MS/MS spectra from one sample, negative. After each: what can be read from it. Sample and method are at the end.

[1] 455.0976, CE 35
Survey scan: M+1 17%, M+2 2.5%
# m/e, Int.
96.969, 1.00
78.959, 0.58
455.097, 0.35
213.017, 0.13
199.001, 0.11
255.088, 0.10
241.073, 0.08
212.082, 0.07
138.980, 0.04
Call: [M-H]-, C17H21N4O9P, Cc1cc2nc3c(=O)[nH]c(=O)nc-3n(CC(O)C(O)C(O)COP(=O)(O)O)c2cc1C, flavin mononucleotide [level 2]. Compound class: Nucleosides, nucleotides, and analogues / Flavin nucleotides. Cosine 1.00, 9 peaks. Observed at 6.6 min.
Assigned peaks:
78.959 O3P- metaphosphate
96.969 H2O4P- dihydrogen phosphate
138.980 C2H4O5P-
199.001 C4H8O7P-
212.082 C12H10N3O-
213.017 C5H10O7P-
241.073 C12H9N4O2-
255.088 C13H11N4O2-
455.097 C17H20N4O9P- precursor

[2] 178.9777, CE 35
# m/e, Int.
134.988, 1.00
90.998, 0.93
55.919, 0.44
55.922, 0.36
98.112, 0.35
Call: Not annotated. Observed at 7.0 min.

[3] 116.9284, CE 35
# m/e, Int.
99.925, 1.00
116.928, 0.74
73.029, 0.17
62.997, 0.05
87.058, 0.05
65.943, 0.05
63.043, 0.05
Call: No annotation. Observed at 7.1 min.

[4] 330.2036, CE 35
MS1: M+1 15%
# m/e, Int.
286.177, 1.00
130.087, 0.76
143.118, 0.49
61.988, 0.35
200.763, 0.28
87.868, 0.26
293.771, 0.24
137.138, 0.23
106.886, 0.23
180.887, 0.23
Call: Composition C15H28N3O5-; not identified further. Observed at 7.2 min.
Assigned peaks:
130.087 C6H12NO2-
143.118 C7H15N2O- loss of C8H13NO4
286.177 C13H24N3O4- loss of C2H4O

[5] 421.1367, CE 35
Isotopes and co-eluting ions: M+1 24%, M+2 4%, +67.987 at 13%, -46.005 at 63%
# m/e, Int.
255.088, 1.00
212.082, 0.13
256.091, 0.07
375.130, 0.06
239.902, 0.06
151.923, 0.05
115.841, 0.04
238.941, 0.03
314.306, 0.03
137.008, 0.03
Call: Composition C18H21N4O8-; not identified further. Class: Pteridines and derivatives. Observed at 7.2 min.
Assigned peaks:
212.082 C12H10N3O-
255.088 C13H11N4O2- loss of C5H10O6
375.130 C17H19N4O6- loss of CH2O2

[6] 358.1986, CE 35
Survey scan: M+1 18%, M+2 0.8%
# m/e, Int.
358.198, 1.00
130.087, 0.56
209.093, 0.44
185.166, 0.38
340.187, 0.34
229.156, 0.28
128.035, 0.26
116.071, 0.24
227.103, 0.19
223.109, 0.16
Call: Ion C16H28N3O6-, likely [M-H]- of C16H29N3O6; structure open. Class: Carboxylic acids and derivatives. Observed at 7.2 min.
Chance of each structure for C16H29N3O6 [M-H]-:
Glu-Val-Ile, CCC(C)C(NC(=O)C(NC(=O)C(N)CCC(=O)O)C(C)C)C(=O)O: 10%
Glu-Val-Leu, CC(C)CC(NC(=O)C(NC(=O)C(N)CCC(=O)O)C(C)C)C(=O)O: 10%
something else: 80%
Assigned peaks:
116.071 C5H10NO2-
128.035 C5H6NO3-
130.087 C6H12NO2-
185.166 C10H21N2O- loss of C6H7NO5
209.093 C10H13N2O3- loss of C6H15NO3
223.109 C11H15N2O3- loss of C5H13NO3
227.103 C10H15N2O4- loss of C6H13NO2
229.156 C11H21N2O3- loss of C5H7NO3
340.187 C16H26N3O5- loss of H2O
358.198 C16H28N3O6- precursor

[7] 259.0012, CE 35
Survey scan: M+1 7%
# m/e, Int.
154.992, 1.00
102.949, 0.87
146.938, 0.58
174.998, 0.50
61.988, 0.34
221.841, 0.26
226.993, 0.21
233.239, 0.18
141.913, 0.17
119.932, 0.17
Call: No confident match or formula. Observed at 7.2 min.

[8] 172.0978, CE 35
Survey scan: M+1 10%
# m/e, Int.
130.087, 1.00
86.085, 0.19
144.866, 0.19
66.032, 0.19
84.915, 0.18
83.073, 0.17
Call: Ion C8H14NO3-, likely [M-H]- of C8H15NO3; structure open. Class: Carboxylic acids and derivatives. Observed at 7.3 min.
Chance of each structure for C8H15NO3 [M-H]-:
N-acetyl-l-leucine, CC(=O)NC(CC(C)C)C(=O)O: 30%
6-Acetamidohexanoic acid, CC(=O)NCCCCCC(=O)O: 11%
N-Acetyl-allo-isoleucine, CCC(C)C(NC(C)=O)C(=O)O: 5%
something else: 54%
Assigned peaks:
130.087 C6H12NO2- loss of C2H2O

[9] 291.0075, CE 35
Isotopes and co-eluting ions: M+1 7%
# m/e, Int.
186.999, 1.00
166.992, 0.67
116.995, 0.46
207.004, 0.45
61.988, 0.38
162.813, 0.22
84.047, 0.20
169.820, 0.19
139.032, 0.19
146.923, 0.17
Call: No annotation. Observed at 7.6 min.

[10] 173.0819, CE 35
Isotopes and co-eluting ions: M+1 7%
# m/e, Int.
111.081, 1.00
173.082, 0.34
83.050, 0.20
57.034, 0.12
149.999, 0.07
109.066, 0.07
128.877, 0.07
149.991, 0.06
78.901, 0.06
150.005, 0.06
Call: [M-H]-, C8H14O4, O=C(O)CCCCCCC(=O)O, Suberic acid [level 2] Shorthand FA 8:1;O2. Compound class: Lipids and lipid-like molecules > Fatty Acyls. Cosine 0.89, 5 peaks. Observed at 7.8 min.
Assigned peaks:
57.034 C3H5O- loss of C5H8O3
83.050 C5H7O- loss of C3H6O3
109.066 C7H9O- loss of CH2O2 + H2O
111.081 C7H11O- loss of CH2O3
173.082 C8H13O4- precursor

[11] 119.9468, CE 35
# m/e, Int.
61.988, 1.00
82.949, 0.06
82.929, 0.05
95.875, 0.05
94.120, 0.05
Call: Not annotated. Observed at 7.9 min.

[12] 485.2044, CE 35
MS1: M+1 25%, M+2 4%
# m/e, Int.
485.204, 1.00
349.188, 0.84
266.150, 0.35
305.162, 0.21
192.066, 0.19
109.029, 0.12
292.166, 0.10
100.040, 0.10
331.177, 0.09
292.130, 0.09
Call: Ion C24H29N4O7-, likely [M-H]- of C24H30N4O7; structure open. Class: Benzene and substituted derivatives. Observed at 8.1 min.
Chance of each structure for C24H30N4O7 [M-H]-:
CC1OC(c2cccc(O)c2O)=NC1C(=O)NCCCNCCCNC(=O)c1cccc(O)c1O (in silico): 22%
CC1OC(c2ccc(O)c(O)c2)=NC1C(=O)NCCCNCCCNC(=O)c1cccc(O)c1O: 5%
something else: 73%
Assigned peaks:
100.040 C4H6NO2-
109.029 C6H5O2-
192.066 C10H10NO3-
266.150 C13H20N3O3-
292.130 C14H18N3O4- loss of C10H11NO3
292.166 C15H22N3O3- loss of C9H7NO4
305.162 C15H21N4O3- loss of C9H8O4
331.177 C17H23N4O3- loss of C7H6O4
349.188 C17H25N4O4- loss of C7H4O3
485.204 C24H29N4O7- precursor

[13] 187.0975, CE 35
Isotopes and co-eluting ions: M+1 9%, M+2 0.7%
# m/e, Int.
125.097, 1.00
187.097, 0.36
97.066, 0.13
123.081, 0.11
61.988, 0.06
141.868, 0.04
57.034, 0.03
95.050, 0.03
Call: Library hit: Azelaic acid; C9H16O4; [M-H]-; O=C(O)CCCCCCCC(=O)O. (Lipids and lipid-like molecules > Fatty Acyls). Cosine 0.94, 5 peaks. Observed at 8.4 min.
Assigned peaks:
57.034 C3H5O- loss of C6H10O3
95.050 C6H7O- loss of C3H8O3
97.066 C6H9O- loss of C3H6O3
123.081 C8H11O- loss of CH2O2 + H2O
125.097 C8H13O- loss of CH2O3
187.097 C9H15O4- precursor

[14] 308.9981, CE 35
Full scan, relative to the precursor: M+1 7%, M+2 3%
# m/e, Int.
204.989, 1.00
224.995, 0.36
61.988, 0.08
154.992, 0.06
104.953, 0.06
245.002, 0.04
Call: Ion C7H5F7NaO4-, likely [M-H+HCOONa]- of C6H5F7O2; structure open. Another ion of the same compound would help confirm this. Observed at 8.4 min.
Assigned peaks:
224.995 C6H3F5NaO2- loss of CH2F2O2

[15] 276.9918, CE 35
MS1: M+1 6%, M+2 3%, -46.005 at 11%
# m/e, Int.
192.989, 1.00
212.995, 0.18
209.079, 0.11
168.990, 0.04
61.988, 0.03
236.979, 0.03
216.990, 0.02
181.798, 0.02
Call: Composition C6H4F6NaO4-; not identified further. Another ion of the same compound would help confirm this. Observed at 8.4 min.
Assigned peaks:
192.989 C5H2F4NaO2- loss of CH2F2O2
212.995 C5H3F5NaO2- loss of CHFO2

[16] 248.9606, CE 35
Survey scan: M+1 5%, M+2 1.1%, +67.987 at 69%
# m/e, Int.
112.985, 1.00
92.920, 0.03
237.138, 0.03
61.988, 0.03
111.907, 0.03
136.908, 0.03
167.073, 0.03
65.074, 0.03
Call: Unassigned. Observed at 8.5 min.

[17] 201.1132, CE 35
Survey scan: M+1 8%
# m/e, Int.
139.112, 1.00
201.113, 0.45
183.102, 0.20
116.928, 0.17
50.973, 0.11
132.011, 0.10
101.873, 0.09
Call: Ion C10H17O4-, likely [M-H]- of C10H18O4; structure open. Class: Fatty Acyls. Observed at 8.8 min.
Assigned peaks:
139.112 C9H15O- loss of CH2O3
183.102 C10H15O3- loss of H2O
201.113 C10H17O4- precursor

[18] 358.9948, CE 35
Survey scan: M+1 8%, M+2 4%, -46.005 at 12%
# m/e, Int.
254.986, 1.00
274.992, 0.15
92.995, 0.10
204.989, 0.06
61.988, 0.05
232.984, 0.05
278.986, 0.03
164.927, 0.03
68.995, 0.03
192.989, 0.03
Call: No confident match or formula. Observed at 9.0 min.

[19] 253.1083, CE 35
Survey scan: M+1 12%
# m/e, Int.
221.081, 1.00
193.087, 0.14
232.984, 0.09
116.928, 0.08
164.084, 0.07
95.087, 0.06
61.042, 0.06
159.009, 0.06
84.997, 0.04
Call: Composition C13H17O5-; not identified further. Observed at 9.0 min.
Assigned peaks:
95.087 C7H11- loss of C6H6O5
193.087 C11H13O3- loss of C2H4O2
221.081 C12H13O4- loss of CH4O

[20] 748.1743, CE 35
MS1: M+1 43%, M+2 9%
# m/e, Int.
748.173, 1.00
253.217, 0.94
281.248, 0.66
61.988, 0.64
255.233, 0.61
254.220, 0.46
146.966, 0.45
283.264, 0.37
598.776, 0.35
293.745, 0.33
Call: No annotation. Observed at 9.1 min.

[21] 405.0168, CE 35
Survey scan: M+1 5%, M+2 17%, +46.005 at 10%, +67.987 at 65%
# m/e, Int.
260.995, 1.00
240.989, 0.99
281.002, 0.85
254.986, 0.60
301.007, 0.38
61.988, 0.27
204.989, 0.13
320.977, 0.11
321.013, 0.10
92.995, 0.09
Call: No confident match or formula. Observed at 9.1 min.

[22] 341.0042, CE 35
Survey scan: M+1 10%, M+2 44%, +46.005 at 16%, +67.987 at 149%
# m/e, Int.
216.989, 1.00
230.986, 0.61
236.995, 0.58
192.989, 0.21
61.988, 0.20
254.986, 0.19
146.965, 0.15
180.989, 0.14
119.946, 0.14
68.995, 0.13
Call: Unassigned. Observed at 9.2 min.

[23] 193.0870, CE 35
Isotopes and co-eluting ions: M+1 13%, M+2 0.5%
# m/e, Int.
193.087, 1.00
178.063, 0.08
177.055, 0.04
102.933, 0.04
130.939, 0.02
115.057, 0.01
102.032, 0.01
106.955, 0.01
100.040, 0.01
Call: Ion C11H13O3-, likely [M-H]- of C11H14O3; structure open. Observed at 9.2 min.
Assigned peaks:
177.055 C10H9O3- loss of CH4
178.063 C10H10O3-•
193.087 C11H13O3- precursor

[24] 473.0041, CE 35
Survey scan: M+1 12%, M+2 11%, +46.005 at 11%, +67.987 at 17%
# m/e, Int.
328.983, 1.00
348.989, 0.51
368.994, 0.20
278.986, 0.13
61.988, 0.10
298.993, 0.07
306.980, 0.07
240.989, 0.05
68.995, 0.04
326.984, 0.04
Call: Unassigned. Observed at 9.3 min.

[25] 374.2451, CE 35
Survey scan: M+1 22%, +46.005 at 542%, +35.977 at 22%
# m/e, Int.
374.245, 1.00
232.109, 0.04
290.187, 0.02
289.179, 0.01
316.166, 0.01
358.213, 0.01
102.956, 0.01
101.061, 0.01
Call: Composition C21H32N3O3-; not identified further. Class: Benzene and substituted derivatives. Observed at 9.4 min.
Assigned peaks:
101.061 C5H9O2-
232.109 C12H14N3O2- loss of C9H18O
289.179 C16H23N3O2-•
290.187 C16H24N3O2- loss of C5H8O
316.166 C17H22N3O3- loss of C4H10
358.213 C20H28N3O3- loss of CH4
374.245 C21H32N3O3- precursor

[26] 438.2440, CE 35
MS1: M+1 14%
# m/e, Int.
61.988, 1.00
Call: No annotation. Observed at 9.5 min.

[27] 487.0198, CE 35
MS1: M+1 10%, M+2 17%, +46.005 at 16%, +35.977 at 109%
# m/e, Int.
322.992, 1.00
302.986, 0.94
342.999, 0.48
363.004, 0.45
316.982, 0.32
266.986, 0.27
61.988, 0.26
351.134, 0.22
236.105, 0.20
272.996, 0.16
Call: Unassigned. Observed at 9.5 min.

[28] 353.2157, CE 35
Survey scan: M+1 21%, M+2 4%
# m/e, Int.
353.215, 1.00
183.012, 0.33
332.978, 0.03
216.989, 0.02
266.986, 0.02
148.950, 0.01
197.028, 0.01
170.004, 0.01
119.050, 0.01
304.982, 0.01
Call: Ion C20H33O3S-, likely [M-H]- of C20H34O3S; structure open. Class: Benzene and substituted derivatives. Observed at 9.6 min.
Chance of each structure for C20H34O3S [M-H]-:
4-tetradecan-2-ylbenzenesulfonic acid, CCCCCCCCCCCCC(C)c1ccc(S(=O)(=O)O)cc1: 18%
4-tetradecan-3-ylbenzenesulfonic acid, CCCCCCCCCCCC(CC)c1ccc(S(=O)(=O)O)cc1: 8%
4-tetradecan-6-ylbenzenesulfonic acid, CCCCCCCCC(CCCCC)c1ccc(S(=O)(=O)O)cc1: 8%
4-tetradecan-4-ylbenzenesulfonic acid, CCCCCCCCCCC(CCC)c1ccc(S(=O)(=O)O)cc1: 4%
4-tetradecylbenzenesulfonic acid, CCCCCCCCCCCCCCc1ccc(S(=O)(=O)O)cc1: 4%
something else: 58%
Assigned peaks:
183.012 C8H7O3S- loss of C12H26
197.028 C9H9O3S- loss of C11H24
353.215 C20H33O3S- precursor

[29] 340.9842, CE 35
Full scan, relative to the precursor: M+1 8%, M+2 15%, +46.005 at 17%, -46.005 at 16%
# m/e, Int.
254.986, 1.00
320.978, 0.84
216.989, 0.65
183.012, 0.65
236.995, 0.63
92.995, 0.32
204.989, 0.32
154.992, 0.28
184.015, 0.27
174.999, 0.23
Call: Unassigned. Observed at 9.7 min.

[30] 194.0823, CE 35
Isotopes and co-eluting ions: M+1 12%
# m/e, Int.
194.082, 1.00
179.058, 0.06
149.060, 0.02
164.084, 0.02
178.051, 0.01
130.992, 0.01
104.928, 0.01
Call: Ion C10H12NO3-, likely [M-H]- of C10H13NO3; structure open. Observed at 9.7 min.
Chance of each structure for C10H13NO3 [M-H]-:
2-tert-butyl-4-nitrophenol, CC(C)(C)c1cc([N+](=O)[O-])ccc1O: 15%
something else: 85%
Assigned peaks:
149.060 C9H9O2- loss of CH3NO
178.051 C9H8NO3- loss of CH4
179.058 C9H9NO3-•
194.082 C10H12NO3- precursor

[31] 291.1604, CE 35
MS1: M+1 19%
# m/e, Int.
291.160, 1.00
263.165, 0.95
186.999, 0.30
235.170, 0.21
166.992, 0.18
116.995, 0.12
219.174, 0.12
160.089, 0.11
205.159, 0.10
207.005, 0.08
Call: Composition C17H23O4-; not identified further. Observed at 9.8 min.
Assigned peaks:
160.089 C11H12O-•
205.159 C14H21O- loss of C3H2O3
219.174 C15H23O- loss of C2O3
235.170 C15H23O2- loss of C2O2
263.165 C16H23O3- loss of CO
291.160 C17H23O4- precursor

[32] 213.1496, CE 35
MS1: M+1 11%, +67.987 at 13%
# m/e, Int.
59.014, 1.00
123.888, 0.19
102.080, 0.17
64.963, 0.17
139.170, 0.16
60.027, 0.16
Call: Composition C12H21O3-; not identified further. Observed at 9.8 min.
Assigned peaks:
59.014 C2H3O2- loss of C10H18O

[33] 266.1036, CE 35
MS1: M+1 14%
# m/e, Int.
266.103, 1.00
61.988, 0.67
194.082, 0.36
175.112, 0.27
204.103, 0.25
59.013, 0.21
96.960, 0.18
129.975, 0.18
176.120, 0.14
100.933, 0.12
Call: Tentative composition C13H16NO5-. Observed at 9.9 min.
Assigned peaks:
59.013 C2H3O2-
175.112 C12H15O- loss of CHNO4
176.120 C12H16O-•
194.082 C10H12NO3- loss of C3H4O2
204.103 C12H14NO2- loss of CH2O3
266.103 C13H16NO5- precursor

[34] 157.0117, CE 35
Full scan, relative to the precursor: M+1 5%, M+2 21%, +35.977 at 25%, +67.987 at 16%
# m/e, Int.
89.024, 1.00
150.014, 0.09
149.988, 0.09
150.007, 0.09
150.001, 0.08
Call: Not annotated. Observed at 10.0 min.

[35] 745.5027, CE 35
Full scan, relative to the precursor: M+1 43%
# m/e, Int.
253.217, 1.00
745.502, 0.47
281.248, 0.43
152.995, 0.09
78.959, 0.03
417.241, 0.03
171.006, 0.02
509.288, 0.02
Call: Head-group and chain ions give phosphatidylglycerol (or its isomer BMP): PG 16:1_18:1, C40H75O10P, [M-H]-. Observed at 10.0 min.
Assigned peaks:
152.995 C3H6O5P-
253.217 C16H29O2-
281.248 C18H33O2-
745.502 C40H74O10P- precursor

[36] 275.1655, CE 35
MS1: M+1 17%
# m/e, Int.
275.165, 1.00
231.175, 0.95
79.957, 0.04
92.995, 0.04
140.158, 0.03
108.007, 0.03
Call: Ion C17H23O3-, likely [M-H]- of C17H24O3; structure open. Observed at 10.0 min.
Chance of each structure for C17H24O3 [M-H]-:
3,5-Di-tert-butyl-4-hydroxycinnamic acid, (E)-, CC(C)(C)c1cc(C=CC(=O)O)cc(C(C)(C)C)c1O: 13%
something else: 87%
Assigned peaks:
231.175 C16H23O- loss of CO2
275.165 C17H23O3- precursor

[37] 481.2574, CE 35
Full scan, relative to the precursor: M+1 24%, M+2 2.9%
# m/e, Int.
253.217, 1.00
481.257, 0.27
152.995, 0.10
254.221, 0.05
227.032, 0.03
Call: Fragments are those of a lysophosphatidylglycerol. Mass fits LPG 16:1, C22H43O9P, as [M-H]-. Observed at 10.1 min.
Assigned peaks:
152.995 C3H6O5P-
253.217 C16H29O2-
481.257 C22H42O9P- precursor

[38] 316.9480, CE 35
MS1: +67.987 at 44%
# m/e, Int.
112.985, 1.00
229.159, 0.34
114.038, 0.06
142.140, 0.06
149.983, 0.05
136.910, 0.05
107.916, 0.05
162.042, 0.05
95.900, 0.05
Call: No confident match or formula. Observed at 10.1 min.

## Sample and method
Sample origin: Vibrio cholerae
MS platform: Thermo Fusion Orbitrap
Material: bacterial cells
Method: rp neg
Strain: N16961 background
Run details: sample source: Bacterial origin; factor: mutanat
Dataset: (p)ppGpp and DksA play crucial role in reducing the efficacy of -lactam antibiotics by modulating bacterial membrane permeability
